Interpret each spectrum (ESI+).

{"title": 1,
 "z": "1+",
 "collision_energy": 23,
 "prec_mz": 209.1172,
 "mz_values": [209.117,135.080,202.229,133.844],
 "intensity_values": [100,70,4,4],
 "ann": ["C12H17O3+ precursor","C9H11O+ (C3H6O2 lost)","",""]}
ID: Composition C12H17O3+; not identified further. tR 4 s.

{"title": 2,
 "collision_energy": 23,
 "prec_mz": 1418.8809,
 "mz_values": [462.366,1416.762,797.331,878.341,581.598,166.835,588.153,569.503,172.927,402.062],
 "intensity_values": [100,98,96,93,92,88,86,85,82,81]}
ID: Not annotated. tR 71 s.

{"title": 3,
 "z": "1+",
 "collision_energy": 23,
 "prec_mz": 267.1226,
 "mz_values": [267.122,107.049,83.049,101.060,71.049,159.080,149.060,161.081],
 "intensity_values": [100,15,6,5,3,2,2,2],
 "ann": ["C14H19O5+ precursor","C7H7O+","C5H7O+","C5H9O2+","C4H7O+","C11H11O+","C9H9O2+","C7H13O4+"]}
ID: Composition C14H19O5+; not identified further. tR 117 s.

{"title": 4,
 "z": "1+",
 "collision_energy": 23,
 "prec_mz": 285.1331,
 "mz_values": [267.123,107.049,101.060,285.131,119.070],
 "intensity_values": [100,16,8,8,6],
 "ann": ["C14H19O5+ (H2O lost)","C7H7O+","C5H9O2+","C14H21O6+ precursor","C5H11O3+"]}
ID: Ion C14H21O6+, likely [M+H]+ of C14H20O6; structure open. Class: Fatty Acyls. tR 118 s.
Candidates for C14H20O6 [M+H]+, with the chance of each: O=C(CCc1ccc(O)cc1)OCC(CO)(CO)CO (in silico): 21%; something else: 79%

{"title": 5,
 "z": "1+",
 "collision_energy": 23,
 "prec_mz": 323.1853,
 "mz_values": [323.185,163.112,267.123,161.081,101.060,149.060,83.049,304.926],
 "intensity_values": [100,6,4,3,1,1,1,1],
 "ann": ["C18H27O5+ precursor","C11H15O+","C14H19O5+ (C4H8 lost)","C7H13O4+","C5H9O2+","C9H9O2+","C5H7O+",""]}
ID: Tentative composition C18H27O5+. tR 119 s.

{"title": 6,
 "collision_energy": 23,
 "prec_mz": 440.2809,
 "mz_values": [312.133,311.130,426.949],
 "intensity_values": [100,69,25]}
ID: No annotation. tR 119 s.

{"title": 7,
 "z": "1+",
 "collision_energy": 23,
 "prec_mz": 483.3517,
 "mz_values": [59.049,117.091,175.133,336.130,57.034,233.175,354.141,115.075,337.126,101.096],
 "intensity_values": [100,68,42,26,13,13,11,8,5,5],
 "ann": ["C3H7O+","C6H13O2+","C9H19O3+","","C3H5O+","C12H25O4+","","C6H11O2+","","C6H13O+"]}
ID: Formula C24H50O9, ion [M+H]+. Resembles PPG (8) (CC(O)COC(C)COC(C)COC(C)COC(C)COC(C)COC(C)COC(C)CO) but not peak for peak; possibly an isomer. tR 122 s.

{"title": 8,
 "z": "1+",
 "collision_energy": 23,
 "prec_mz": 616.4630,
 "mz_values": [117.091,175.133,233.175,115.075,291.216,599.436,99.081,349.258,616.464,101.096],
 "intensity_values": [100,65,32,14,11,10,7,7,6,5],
 "ann": ["C6H13O2+","C9H19O3+","C12H25O4+","C6H11O2+","C15H31O5+","C30H63O11+ (NH3 lost)","C6H11O+","","C30H66NO11+ precursor","C6H13O+"]}
ID: [M+NH4]+ of C30H62O11: PPG (10), CC(O)COC(C)COC(C)COC(C)COC(C)COC(C)COC(C)COC(C)COC(C)COC(C)CO, or an isomer much like it. Class: Organooxygen compounds. tR 135 s.
Candidates for C30H62O11 [M+NH4]+, with the chance of each: PPG (10), CC(O)COC(C)COC(C)COC(C)COC(C)COC(C)COC(C)COC(C)COC(C)COC(C)CO: 47%; CC(O)COC(C)COC(C)COC(C)COC(C)COCC(C)OCC(C)OCC(C)OCC(C)OCC(C)O: 10%; something else: 43%

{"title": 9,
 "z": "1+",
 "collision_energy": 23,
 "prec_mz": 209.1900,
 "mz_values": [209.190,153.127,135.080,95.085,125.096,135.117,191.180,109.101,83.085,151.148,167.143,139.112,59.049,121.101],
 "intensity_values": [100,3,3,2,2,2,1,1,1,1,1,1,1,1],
 "ann": ["C14H25O+ precursor","C10H17O+ (C4H8 lost)","","C7H11+","C8H13O+ (C6H12 lost)","C10H15+ (C4H10O lost)","C14H23+ (H2O lost)","C8H13+","C6H11+","C11H19+ (C3H6O lost)","C11H19O+ (C3H6 lost)","C9H15O+ (C5H10 lost)","C3H7O+","C9H13+ (C5H12O lost)"]}
ID: Composition C14H25O+; not identified further. tR 137 s.
Candidates, with the chance of each: 2,4,7,9-Tetramethyl-5-decyne-4,7-diol, CC(C)CC(C)(O)C#CC(C)(O)CC(C)C as [M+H-H2O]+: 30%; 1,3a,7,7,7a-pentamethyl-3,4,5,6-tetrahydro-1H-inden-2-one, CC1C(=O)CC2(C)CCCC(C)(C)C12C as [M+H]+: 6%; 2-hexyl-4,4-dimethylcyclohex-2-en-1-one, CCCCCCC1=CC(C)(C)CCC1=O as [M+H]+: 3%; 3-hexyl-5,5-dimethylcyclohex-2-en-1-one, CCCCCCC1=CC(=O)CC(C)(C)C1 as [M+H]+: 3%; something else: 58%

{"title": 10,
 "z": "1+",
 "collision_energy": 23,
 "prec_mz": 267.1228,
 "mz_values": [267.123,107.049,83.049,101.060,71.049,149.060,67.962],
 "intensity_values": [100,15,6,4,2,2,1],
 "ann": ["C14H19O5+ precursor","C7H7O+","C5H7O+","C5H9O2+","C4H7O+","C9H9O2+",""]}
ID: Composition C14H19O5+; not identified further. tR 180 s.

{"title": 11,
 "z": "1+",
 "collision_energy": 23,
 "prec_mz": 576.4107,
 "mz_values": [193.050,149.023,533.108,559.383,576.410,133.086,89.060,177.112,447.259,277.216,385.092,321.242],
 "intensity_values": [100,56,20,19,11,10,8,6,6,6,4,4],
 "ann": ["C10H9O4+","C8H5O3+","","C30H55O9+ (NH3 lost)","C30H58NO9+ precursor","C6H13O3+","C4H9O2+","C8H17O4+","C22H39O9+","C18H29O2+","",""]}
ID: Ion C30H58NO9+, likely [M+NH4]+ of C30H54O9; structure open. tR 192 s.
Candidates for C30H54O9 [M+NH4]+, with the chance of each: Anapoe-X-114, CC(C)(C)CC(C)(C)c1ccc(OCCOCCOCCOCCOCCOCCOCCOCCO)cc1: 48%; CCCCCCCCc1ccc(OCCOCCOCCOCCOCCOCCOCCOCCO)cc1: 4%; something else: 48%

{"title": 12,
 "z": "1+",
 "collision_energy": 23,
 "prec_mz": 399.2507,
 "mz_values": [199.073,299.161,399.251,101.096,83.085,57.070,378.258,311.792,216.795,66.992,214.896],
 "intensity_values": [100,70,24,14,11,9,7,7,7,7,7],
 "ann": ["C6H16O5P+","C12H28O6P+ (piece *OP(=O)(OCCOCCCC)OCCOCCCC)","C18H40O7P+ precursor","C6H13O+ (piece *CCOCCCC)","C6H11+","C4H9+ (piece *CCCC)","","","","",""]}
ID: Putatively Tri(butoxyethyl)phosphate (C18H39O7P, [M+H]+): CCCCOCCOP(=O)(OCCOCCCC)OCCOCCCC. tR 202 s.

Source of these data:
Species: Homo sapiens
Acquired on: Thermo Orbitrap Exploris 240
Preparation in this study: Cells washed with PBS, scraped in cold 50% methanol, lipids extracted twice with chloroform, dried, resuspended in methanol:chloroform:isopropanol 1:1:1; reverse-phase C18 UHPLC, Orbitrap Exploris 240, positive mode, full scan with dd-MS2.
Sample metadata: treatment: mock infection; material: cultured fibroblast cells; time: 48 hours post infection; strain: HFF-hTERT fibroblasts; infection status: Uninfected
Title: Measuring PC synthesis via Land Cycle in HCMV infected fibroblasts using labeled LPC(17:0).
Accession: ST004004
